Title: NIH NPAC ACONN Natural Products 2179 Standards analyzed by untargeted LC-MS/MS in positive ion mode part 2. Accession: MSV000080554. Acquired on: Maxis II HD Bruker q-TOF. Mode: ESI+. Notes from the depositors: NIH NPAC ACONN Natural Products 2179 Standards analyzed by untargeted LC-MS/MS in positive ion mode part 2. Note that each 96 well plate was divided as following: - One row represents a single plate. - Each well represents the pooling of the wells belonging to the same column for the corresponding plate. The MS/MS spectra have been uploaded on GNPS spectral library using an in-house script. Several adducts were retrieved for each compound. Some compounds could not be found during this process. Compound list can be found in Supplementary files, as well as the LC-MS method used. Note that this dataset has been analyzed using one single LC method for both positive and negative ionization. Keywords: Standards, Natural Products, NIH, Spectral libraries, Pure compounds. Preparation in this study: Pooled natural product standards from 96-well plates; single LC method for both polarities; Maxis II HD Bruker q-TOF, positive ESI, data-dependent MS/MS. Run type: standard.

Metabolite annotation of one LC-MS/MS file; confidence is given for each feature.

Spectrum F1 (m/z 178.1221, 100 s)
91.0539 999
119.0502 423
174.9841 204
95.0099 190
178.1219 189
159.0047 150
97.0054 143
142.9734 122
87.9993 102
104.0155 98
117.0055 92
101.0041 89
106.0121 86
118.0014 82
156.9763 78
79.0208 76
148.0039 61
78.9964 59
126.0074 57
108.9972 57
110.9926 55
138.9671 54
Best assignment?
The ion is C11H16NO+.

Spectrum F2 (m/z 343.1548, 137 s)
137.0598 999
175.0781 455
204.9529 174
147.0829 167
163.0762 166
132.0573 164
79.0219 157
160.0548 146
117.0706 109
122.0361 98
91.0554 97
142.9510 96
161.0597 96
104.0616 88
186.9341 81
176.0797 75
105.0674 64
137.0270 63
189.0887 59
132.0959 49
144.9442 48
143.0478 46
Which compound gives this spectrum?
The ion is C20H23O5+.

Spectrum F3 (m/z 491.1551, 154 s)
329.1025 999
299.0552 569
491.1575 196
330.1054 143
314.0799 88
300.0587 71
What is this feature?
Likely formula C24H26O11 ([M+H]+, ion C24H27O11+).

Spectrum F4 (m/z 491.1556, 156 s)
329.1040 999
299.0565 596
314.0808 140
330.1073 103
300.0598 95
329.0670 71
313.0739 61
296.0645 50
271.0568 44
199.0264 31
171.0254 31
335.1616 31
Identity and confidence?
Likely formula C24H26O11 ([M+H]+, ion C24H27O11+).

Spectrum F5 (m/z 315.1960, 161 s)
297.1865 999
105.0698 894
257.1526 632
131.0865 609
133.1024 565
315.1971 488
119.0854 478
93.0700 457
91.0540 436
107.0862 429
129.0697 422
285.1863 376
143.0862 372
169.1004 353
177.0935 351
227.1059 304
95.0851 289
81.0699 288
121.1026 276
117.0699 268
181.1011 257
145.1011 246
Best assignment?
The ion is C20H27O3+. Class: Prenol lipids.
